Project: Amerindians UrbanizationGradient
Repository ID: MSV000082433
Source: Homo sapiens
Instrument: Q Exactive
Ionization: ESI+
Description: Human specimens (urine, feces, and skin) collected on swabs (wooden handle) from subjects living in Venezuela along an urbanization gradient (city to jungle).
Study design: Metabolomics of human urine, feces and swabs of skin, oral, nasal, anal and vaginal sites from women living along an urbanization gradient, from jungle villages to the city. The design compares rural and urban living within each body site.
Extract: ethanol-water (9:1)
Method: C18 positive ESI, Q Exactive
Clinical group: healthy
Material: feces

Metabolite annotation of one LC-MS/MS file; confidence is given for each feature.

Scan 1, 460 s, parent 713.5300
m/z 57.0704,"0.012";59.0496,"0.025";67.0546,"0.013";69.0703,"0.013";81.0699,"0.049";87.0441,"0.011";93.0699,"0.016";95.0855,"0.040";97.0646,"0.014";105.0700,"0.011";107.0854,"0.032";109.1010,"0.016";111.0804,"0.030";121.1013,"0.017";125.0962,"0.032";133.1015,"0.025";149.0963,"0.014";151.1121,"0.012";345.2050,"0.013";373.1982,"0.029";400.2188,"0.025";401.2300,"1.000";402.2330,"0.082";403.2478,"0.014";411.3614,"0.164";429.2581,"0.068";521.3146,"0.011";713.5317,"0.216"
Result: Not annotated.

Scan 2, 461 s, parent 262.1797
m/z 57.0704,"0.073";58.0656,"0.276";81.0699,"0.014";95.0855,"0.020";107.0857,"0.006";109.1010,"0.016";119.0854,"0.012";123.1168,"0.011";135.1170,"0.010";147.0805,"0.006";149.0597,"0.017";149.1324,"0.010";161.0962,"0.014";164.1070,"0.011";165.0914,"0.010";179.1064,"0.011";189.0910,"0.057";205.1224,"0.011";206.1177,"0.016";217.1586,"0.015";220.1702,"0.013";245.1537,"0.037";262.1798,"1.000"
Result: Ion formula C16H24NO2+; adduct and structure open.
Peaks:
  57.0704 C4H9+
  58.0656 C3H8N+
  81.0699 C6H9+ (loss of C10H15NO2)
  95.0855 C7H11+ (loss of C9H13NO2)
  109.1010 C8H13+ (loss of C8H11NO2)
  119.0854 C9H11+ (loss of C7H13NO2)
  149.0597 C9H9O2+ (loss of C7H15N)
  161.0962 C11H13O+ (loss of C5H11NO)
  189.0910 C12H13O2+ (loss of C4H11N)
  205.1224 C13H17O2+ (loss of C3H7N)
  206.1177 C12H16NO2+ (loss of C4H8)
  217.1586 C15H21O+ (loss of CH3NO)
  220.1702 C14H22NO+ (loss of C2H2O)
  245.1537 C16H21O2+ (loss of NH3)
  262.1798 C16H24NO2+ (precursor)

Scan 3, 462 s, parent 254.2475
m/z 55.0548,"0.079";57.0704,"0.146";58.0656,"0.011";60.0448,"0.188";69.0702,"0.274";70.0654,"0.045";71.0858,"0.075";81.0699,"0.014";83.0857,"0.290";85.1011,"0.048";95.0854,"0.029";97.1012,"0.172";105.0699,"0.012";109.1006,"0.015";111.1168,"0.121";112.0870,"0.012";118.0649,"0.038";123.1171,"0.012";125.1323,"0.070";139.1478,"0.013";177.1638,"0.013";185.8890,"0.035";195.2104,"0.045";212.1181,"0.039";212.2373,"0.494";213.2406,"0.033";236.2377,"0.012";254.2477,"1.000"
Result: Likely formula C16H31NO ([M+H]+, ion C16H32NO+).
Peaks:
  55.0548 C4H7+ (loss of C12H25NO)
  57.0704 C4H9+ (loss of C12H23NO)
  60.0448 C2H6NO+ (loss of C14H26)
  69.0702 C5H9+ (loss of C11H23NO)
  70.0654 C4H8N+ (loss of C12H24O)
  71.0858 C5H11+ (loss of C11H21NO)
  83.0857 C6H11+ (loss of C10H21NO)
  85.1011 C6H13+ (loss of C10H19NO)
  95.0854 C7H11+ (loss of C9H21NO)
  97.1012 C7H13+ (loss of C9H19NO)
  111.1168 C8H15+ (loss of C8H17NO)
  125.1323 C9H17+ (loss of C7H15NO)
  195.2104 C14H27+ (loss of C2H5NO)
  212.2373 C14H30N+ (loss of C2H2O)
  254.2477 C16H32NO+ (precursor)

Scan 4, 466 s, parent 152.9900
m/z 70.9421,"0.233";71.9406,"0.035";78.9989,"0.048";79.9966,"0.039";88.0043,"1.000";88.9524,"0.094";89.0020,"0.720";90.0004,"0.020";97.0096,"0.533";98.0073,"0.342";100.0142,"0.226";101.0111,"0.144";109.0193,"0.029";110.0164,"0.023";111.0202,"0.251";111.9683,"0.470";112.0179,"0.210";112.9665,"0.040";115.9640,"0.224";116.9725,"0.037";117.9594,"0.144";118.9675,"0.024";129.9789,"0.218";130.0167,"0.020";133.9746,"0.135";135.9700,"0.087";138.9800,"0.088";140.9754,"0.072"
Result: Unknown.

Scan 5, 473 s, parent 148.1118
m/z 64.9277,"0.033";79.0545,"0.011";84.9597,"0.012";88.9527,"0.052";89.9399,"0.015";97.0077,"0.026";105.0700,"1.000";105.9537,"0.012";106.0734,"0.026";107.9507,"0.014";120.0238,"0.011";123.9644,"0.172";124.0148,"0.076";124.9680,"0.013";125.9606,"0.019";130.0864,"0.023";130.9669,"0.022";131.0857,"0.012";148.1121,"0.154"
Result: Ion formula C10H14N+; adduct and structure open.
Peaks:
  105.0700 C8H9+ (loss of C2H5N)
  148.1121 C10H14N+ (precursor)

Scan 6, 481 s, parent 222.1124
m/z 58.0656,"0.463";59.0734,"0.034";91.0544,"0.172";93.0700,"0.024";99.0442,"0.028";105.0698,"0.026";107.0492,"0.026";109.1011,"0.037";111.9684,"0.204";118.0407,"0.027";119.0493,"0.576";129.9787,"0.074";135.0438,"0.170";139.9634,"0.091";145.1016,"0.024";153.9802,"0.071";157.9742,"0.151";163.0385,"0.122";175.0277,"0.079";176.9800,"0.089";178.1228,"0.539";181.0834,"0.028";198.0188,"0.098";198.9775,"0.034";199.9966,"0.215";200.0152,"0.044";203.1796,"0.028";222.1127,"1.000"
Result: Ion formula C12H16NO3+; adduct and structure open.
Peaks:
  58.0656 C3H8N+ (loss of C9H8O3)
  91.0544 C7H7+ (loss of C5H9NO3)
  93.0700 C7H9+ (loss of C5H7NO3)
  99.0442 C5H7O2+ (loss of C7H9NO)
  105.0698 C8H9+ (loss of C4H7NO3)
  107.0492 C7H7O+ (loss of C5H9NO2)
  109.1011 C8H13+ (loss of C4H3NO3)
  119.0493 C8H7O+ (loss of C4H9NO2)
  135.0438 C8H7O2+ (loss of C4H9NO)
  145.1016 C11H13+ (loss of CH3NO3)
  163.0385 C9H7O3+ (loss of C3H9N)
  178.1228 C11H16NO+ (loss of CO2)
  222.1127 C12H16NO3+ (precursor)
Candidates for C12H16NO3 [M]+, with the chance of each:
  C[N+](C)(C)CC(=O)c1ccc(C(=O)O)cc1 (in silico), p=0.10
  C[N+](C)(C)C(C(=O)O)C(=O)c1ccccc1 (in silico), p=0.10
  other, p=0.80

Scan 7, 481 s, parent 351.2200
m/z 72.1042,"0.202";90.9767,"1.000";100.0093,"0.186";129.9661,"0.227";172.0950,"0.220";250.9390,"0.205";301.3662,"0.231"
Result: Unassigned.

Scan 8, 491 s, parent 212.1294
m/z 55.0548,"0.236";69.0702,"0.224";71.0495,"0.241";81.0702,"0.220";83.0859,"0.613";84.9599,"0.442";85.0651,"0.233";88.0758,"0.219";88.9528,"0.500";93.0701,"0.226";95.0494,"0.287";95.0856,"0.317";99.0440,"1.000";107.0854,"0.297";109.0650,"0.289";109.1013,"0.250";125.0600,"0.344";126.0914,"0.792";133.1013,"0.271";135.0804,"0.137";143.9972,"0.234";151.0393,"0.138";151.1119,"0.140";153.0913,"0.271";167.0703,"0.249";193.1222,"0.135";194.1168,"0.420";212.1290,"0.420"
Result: Ion formula C11H18NO3+; adduct and structure open.
Peaks:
  55.0548 C4H7+ (loss of C7H11NO3)
  69.0702 C5H9+ (loss of C6H9NO3)
  71.0495 C4H7O+ (loss of C7H11NO2)
  81.0702 C6H9+ (loss of C5H9NO3)
  83.0859 C6H11+ (loss of C5H7NO3)
  85.0651 C5H9O+ (loss of C6H9NO2)
  93.0701 C7H9+ (loss of C4H9NO3)
  95.0494 C6H7O+ (loss of C5H11NO2)
  95.0856 C7H11+ (loss of C4H7NO3)
  99.0440 C5H7O2+ (loss of C6H11NO)
  107.0854 C8H11+ (loss of C3H7NO3)
  109.0650 C7H9O+ (loss of C4H9NO2)
  109.1013 C8H13+ (loss of C3H5NO3)
  125.0600 C7H9O2+ (loss of C4H9NO)
  151.1119 C10H15O+ (loss of CH3NO2)
  153.0913 C9H13O2+ (loss of C2H5NO)
  167.0703 C9H11O3+ (loss of C2H7N)
  194.1168 C11H16NO2+ (loss of H2O)
  212.1290 C11H18NO3+ (precursor)
